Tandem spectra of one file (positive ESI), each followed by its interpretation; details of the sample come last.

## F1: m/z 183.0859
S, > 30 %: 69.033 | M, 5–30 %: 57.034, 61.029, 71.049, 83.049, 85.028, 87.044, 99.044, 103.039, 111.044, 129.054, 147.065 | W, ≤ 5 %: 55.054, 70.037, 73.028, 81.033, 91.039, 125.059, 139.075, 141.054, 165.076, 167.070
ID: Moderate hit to Mannitol, OCC(O)C(O)C(O)C(O)CO; C6H14O6 as [M+H]+. The formula is firmer than the structure. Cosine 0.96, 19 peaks. RT = 5.0 min.
Peak assignments: 165.076 C6H13O5+ (loss of H2O); 147.065 C6H11O4+ (loss of 2 H2O); 129.054 C6H9O3+ (loss of 3 H2O); 111.044 C6H7O2+ (loss of H8O4); 103.039 C4H7O3+ (loss of C2H8O3); 99.044 C5H7O2+ (loss of CH8O4); 91.039 C3H7O3+ (loss of C3H8O3); 87.044 C4H7O2+ (loss of C2H8O4); 85.028 C4H5O2+ (loss of C2H10O4); 83.049 C5H7O+; 81.033 C5H5O+; 73.028 C3H5O2+; 71.049 C4H7O+; 69.033 C4H5O+; 61.029 C2H5O2+; 57.034 C3H5O+; 55.054 C4H7+

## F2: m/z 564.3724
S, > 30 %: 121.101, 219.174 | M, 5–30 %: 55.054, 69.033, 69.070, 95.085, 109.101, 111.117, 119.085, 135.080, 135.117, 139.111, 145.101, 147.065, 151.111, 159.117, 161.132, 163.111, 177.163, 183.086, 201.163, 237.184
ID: Likely formula C28H50O10 ([M+NH4]+, ion C28H54NO10+). RT = 5.0 min.
Peak assignments: 237.184 C15H25O2+; 219.174 C15H23O+; 201.163 C15H21+; 183.086 C6H15O6+; 177.163 C13H21+; 163.111 C11H15O+; 161.132 C12H17+; 159.117 C12H15+; 151.111 C10H15O+; 147.065 C6H11O4+; 145.101 C11H13+; 139.111 C9H15O+; 135.117 C10H15+; 135.080 C9H11O+; 121.101 C9H13+; 119.085 C9H11+; 111.117 C8H15+; 109.101 C8H13+; 95.085 C7H11+; 69.070 C5H9+; 69.033 C4H5O+; 55.054 C4H7+

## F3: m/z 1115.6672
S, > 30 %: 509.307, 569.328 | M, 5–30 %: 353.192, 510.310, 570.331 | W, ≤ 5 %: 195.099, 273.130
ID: Likely formula C28H50O10 ([2M+Na]+, ion C56H100NaO20+). This ion alone may not settle the call. RT = 5.0 min.
Peak assignments: 509.307 C26H46NaO8+; 353.192 C17H30NaO6+

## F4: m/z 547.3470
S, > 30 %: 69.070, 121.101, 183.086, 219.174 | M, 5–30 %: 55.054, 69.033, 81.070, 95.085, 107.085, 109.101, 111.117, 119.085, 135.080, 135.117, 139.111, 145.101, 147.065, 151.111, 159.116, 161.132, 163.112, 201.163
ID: Likely formula C28H50O10 ([M+H]+, ion C28H51O10+). RT = 5.0 min.
Peak assignments: 219.174 C15H23O+; 201.163 C15H21+; 183.086 C6H15O6+; 163.112 C11H15O+; 161.132 C12H17+; 159.116 C12H15+; 151.111 C10H15O+; 147.065 C6H11O4+; 145.101 C11H13+; 139.111 C9H15O+; 135.117 C10H15+; 135.080 C9H11O+; 121.101 C9H13+; 119.085 C9H11+; 111.117 C8H15+; 109.101 C8H13+; 107.085 C8H11+; 95.085 C7H11+; 81.070 C6H9+; 69.070 C5H9+; 69.033 C4H5O+; 55.054 C4H7+

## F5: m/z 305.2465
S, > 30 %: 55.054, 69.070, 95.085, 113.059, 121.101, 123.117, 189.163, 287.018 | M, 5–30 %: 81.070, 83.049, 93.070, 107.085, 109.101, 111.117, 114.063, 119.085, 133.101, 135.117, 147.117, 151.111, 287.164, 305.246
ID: Ion formula C20H33O2+; adduct and structure open. RT = 5.0 min.
Peak assignments: 305.246 C20H33O2+ (precursor); 189.163 C14H21+; 151.111 C10H15O+; 147.117 C11H15+; 135.117 C10H15+; 133.101 C10H13+; 123.117 C9H15+; 121.101 C9H13+; 119.085 C9H11+; 113.059 C6H9O2+; 111.117 C8H15+; 109.101 C8H13+; 107.085 C8H11+; 95.085 C7H11+; 93.070 C7H9+; 83.049 C5H7O+; 81.070 C6H9+; 69.070 C5H9+; 55.054 C4H7+

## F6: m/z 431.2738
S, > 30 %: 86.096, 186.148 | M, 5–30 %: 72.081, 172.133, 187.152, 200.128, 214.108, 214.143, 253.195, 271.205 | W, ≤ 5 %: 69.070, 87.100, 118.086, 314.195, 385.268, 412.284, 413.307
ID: Likely formula C21H38N2O7 ([M+H]+, ion C21H39N2O7+). Class: Peptidomimetics. RT = 5.0 min.
Peak assignments: 385.268 C20H37N2O5+ (loss of CH2O2); 271.205 C19H27O+; 253.195 C19H25+; 214.143 C11H20NO3+; 200.128 C10H18NO3+; 186.148 C10H20NO2+; 172.133 C9H18NO2+; 86.096 C5H12N+; 72.081 C4H10N+

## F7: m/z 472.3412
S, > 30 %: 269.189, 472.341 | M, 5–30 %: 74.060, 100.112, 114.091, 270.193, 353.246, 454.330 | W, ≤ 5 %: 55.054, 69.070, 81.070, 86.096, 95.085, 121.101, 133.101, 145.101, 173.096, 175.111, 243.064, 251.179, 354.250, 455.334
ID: Ion formula C29H46NO4+; adduct and structure open. Class: Steroids and steroid derivatives. RT = 5.1 min.
Peak assignments: 472.341 C29H46NO4+ (precursor); 454.330 C29H44NO3+ (loss of H2O); 353.246 C24H33O2+; 269.189 C19H25O+; 243.064 C14H11O4+; 114.091 C6H12NO+; 100.112 C6H14N+; 74.060 C3H8NO+; 69.070 C5H9+

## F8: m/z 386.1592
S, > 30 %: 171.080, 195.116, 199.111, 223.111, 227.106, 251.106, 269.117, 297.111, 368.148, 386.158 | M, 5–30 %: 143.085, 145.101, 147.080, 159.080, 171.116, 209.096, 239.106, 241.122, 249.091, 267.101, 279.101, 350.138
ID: Ion formula C21H24NO6+; adduct and structure open. RT = 5.1 min.
Peak assignments: 386.158 C21H24NO6+ (precursor); 368.148 C21H22NO5+ (loss of H2O); 350.138 C21H20NO4+ (loss of 2 H2O); 297.111 C18H17O4+ (loss of C3H7NO2); 279.101 C18H15O3+; 269.117 C17H17O3+; 267.101 C17H15O3+; 251.106 C17H15O2+; 249.091 C17H13O2+; 241.122 C16H17O2+; 239.106 C16H15O2+; 227.106 C15H15O2+; 223.111 C16H15O+; 209.096 C15H13O+; 199.111 C14H15O+; 195.116 C15H15+; 171.116 C13H15+; 171.080 C12H11O+; 159.080 C11H11O+; 147.080 C10H11O+; 145.101 C11H13+; 143.085 C11H11+

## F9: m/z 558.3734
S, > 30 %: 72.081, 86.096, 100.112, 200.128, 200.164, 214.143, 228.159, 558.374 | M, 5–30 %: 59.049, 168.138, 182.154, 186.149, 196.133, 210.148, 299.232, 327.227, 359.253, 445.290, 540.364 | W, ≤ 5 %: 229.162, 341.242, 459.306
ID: Ion formula C28H52N3O8+; adduct and structure open. RT = 5.2 min.
Peak assignments: 558.374 C28H52N3O8+ (precursor); 540.364 C28H50N3O7+ (loss of H2O); 459.306 C23H43N2O7+ (loss of C5H9NO); 445.290 C22H41N2O7+; 359.253 C18H35N2O5+; 341.242 C18H33N2O4+; 327.227 C17H31N2O4+; 299.232 C16H31N2O3+; 228.159 C12H22NO3+; 214.143 C11H20NO3+; 210.148 C12H20NO2+; 200.164 C11H22NO2+; 200.128 C10H18NO3+; 196.133 C11H18NO2+; 186.149 C10H20NO2+; 182.154 C11H20NO+; 168.138 C10H18NO+; 100.112 C6H14N+; 86.096 C5H12N+; 72.081 C4H10N+; 59.049 C3H7O+

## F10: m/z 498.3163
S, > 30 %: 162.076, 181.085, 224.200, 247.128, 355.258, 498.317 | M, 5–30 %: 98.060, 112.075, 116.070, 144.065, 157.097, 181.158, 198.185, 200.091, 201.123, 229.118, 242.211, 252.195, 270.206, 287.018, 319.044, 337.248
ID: Likely formula C25H43N3O7 ([M+H]+, ion C25H44N3O7+). RT = 5.2 min.
Peak assignments: 498.317 C25H44N3O7+ (precursor); 355.258 C19H35N2O4+; 337.248 C19H33N2O3+; 270.206 C15H28NO3+; 252.195 C15H26NO2+; 247.128 C10H19N2O5+; 242.211 C14H28NO2+; 229.118 C10H17N2O4+; 224.200 C14H26NO+; 201.123 C9H17N2O3+; 200.091 C9H14NO4+; 198.185 C12H24NO+; 181.158 C12H21O+; 181.085 C10H13O3+; 162.076 C6H12NO4+; 157.097 C7H13N2O2+; 144.065 C6H10NO3+; 116.070 C5H10NO2+; 112.075 C6H10NO+; 98.060 C5H8NO+

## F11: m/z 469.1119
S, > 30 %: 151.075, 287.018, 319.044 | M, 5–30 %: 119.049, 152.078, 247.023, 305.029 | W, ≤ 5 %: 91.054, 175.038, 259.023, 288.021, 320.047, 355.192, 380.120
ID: Formula only (level 4): ion C24H21O10+; adduct uncertain. RT = 5.2 min.
Peak assignments: 319.044 C15H11O8+; 305.029 C14H9O8+; 247.023 C12H7O6+; 151.075 C9H11O2+; 119.049 C8H7O+

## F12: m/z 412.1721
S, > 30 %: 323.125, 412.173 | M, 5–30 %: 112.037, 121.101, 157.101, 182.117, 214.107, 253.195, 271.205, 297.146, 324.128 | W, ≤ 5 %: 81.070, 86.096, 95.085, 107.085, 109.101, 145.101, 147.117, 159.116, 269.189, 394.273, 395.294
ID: Likely formula C21H27NO6 ([M+Na]+, ion C21H27NNaO6+). RT = 5.2 min.
Peak assignments: 412.173 C21H27NNaO6+ (precursor); 323.125 C18H20NaO4+ (loss of C3H7NO2); 297.146 C17H22NaO3+; 271.205 C19H27O+; 253.195 C19H25+; 214.107 C10H16NO4+; 182.117 C10H16NO2+; 159.116 C12H15+; 157.101 C12H13+; 147.117 C11H15+; 121.101 C9H13+; 112.037 C3H7NNaO2+; 109.101 C8H13+; 86.096 C5H12N+

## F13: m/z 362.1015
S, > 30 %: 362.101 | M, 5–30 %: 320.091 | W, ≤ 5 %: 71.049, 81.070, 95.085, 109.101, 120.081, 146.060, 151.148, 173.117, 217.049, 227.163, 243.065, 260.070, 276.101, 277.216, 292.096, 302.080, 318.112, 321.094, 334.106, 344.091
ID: Likely formula C21H15NO5 ([M+H]+, ion C21H16NO5+). RT = 5.2 min.
Peak assignments: 362.101 C21H16NO5+ (precursor); 320.091 C19H14NO4+ (loss of C2H2O); 318.112 C20H16NO3+ (loss of CO2); 302.080 C19H12NO3+ (loss of C2H4O2); 292.096 C18H14NO3+ (loss of C3H2O2); 146.060 C9H8NO+

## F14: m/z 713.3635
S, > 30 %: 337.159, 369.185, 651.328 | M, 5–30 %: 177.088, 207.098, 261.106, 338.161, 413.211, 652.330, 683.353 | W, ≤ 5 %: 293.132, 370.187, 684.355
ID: Unknown. RT = 5.3 min

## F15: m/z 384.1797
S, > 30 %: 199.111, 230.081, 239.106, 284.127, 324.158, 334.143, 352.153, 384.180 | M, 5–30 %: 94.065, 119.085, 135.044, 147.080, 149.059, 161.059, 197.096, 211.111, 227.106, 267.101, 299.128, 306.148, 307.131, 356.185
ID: Ion formula C22H26NO5+; adduct and structure open. RT = 5.3 min.
Peak assignments: 384.180 C22H26NO5+ (precursor); 356.185 C21H26NO4+ (loss of CO); 352.153 C21H22NO4+ (loss of CH4O); 334.143 C21H20NO3+ (loss of CH6O2); 324.158 C20H22NO3+ (loss of C2H4O2); 306.148 C20H20NO2+ (loss of C2H6O3); 299.128 C18H19O4+ (loss of C4H7NO); 284.127 C17H18NO3+; 267.101 C17H15O3+; 239.106 C16H15O2+; 230.081 C13H12NO3+; 227.106 C15H15O2+; 211.111 C15H15O+; 199.111 C14H15O+; 197.096 C14H13O+; 161.059 C10H9O2+; 149.059 C9H9O2+; 147.080 C10H11O+; 135.044 C8H7O2+; 119.085 C9H11+; 94.065 C6H8N+

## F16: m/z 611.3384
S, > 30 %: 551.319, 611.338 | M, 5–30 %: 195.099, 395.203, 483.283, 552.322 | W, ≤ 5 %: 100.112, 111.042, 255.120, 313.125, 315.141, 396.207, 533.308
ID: Likely formula C30H52O11 ([M+Na]+, ion C30H52NaO11+). RT = 5.4 min.
Peak assignments: 611.338 C30H52NaO11+ (precursor); 551.319 C28H48NaO9+ (loss of C2H4O2); 395.203 C19H32NaO7+; 195.099 C9H16NaO3+

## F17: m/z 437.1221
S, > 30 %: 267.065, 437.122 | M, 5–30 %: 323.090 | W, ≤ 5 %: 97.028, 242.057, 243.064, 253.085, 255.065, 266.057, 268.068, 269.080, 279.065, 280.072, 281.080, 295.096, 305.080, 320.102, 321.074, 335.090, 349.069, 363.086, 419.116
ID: Ion formula C24H21O8+; adduct and structure open. RT = 5.4 min.
Peak assignments: 437.122 C24H21O8+ (precursor); 363.086 C21H15O6+ (loss of C3H6O2); 323.090 C19H15O5+; 295.096 C18H15O4+; 281.080 C17H13O4+; 279.065 C17H11O4+; 269.080 C16H13O4+; 267.065 C16H11O4+; 243.064 C14H11O4+; 97.028 C5H5O2+

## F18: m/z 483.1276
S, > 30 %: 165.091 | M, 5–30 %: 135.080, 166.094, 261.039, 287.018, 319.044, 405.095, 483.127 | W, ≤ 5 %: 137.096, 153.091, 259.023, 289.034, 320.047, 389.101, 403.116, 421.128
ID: Precursor ion composition C25H23O10+; no structure assigned. RT = 5.4 min.
Peak assignments: 483.127 C25H23O10+ (precursor); 421.128 C24H21O7+ (loss of CH2O3); 405.095 C23H17O7+ (loss of C2H6O3); 319.044 C15H11O8+; 261.039 C13H9O6+; 165.091 C10H13O2+; 135.080 C9H11O+

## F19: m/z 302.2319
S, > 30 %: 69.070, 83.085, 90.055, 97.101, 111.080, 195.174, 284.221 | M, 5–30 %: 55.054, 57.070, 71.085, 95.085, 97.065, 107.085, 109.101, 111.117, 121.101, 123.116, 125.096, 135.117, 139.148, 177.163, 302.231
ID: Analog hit: 3-hydroxydecanoyl alanine | CCCCCCCC(O)CC(=O)NC(C)C(=O)O | [M+H]+ | delta +42.0470 | +C3H6. That gives C16H31NO4 ([M+H]+). The scaffold is a hypothesis. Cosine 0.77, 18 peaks. RT = 5.4 min.
Peak assignments: 302.231 C16H32NO4+ (precursor); 284.221 C16H30NO3+ (loss of H2O); 195.174 C13H23O+; 177.163 C13H21+; 135.117 C10H15+; 123.116 C9H15+; 111.117 C8H15+; 109.101 C8H13+; 107.085 C8H11+; 97.101 C7H13+; 97.065 C6H9O+; 95.085 C7H11+; 90.055 C3H8NO2+; 83.085 C6H11+; 69.070 C5H9+; 57.070 C4H9+; 55.054 C4H7+

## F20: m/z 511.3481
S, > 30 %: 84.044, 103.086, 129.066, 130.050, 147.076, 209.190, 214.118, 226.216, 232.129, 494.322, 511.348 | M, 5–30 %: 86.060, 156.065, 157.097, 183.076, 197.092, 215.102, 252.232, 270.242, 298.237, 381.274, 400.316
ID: Ion formula C26H47N4O6+; adduct and structure open. RT = 5.5 min.
Peak assignments: 511.348 C26H47N4O6+ (precursor); 494.322 C26H44N3O6+ (loss of NH3); 400.316 C21H42N3O4+; 381.274 C21H37N2O4+; 298.237 C17H32NO3+; 270.242 C16H32NO2+; 252.232 C16H30NO+; 232.129 C9H18N3O4+; 226.216 C14H28NO+; 215.102 C9H15N2O4+; 214.118 C9H16N3O3+; 209.190 C14H25O+; 197.092 C9H13N2O3+; 183.076 C8H11N2O3+; 157.097 C7H13N2O2+; 156.065 C7H10NO3+; 147.076 C5H11N2O3+; 130.050 C5H8NO3+; 129.066 C5H9N2O2+; 103.086 C4H11N2O+; 86.060 C4H8NO+; 84.044 C4H6NO+

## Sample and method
Source: Alternaria
Mass spectrometer: Q Exactive
Method: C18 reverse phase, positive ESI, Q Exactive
Material: fungal culture extract
Extract: ethyl acetate
Time: 3 weeks
Study: Chemical and Genetic Fungal Diversity
Accession: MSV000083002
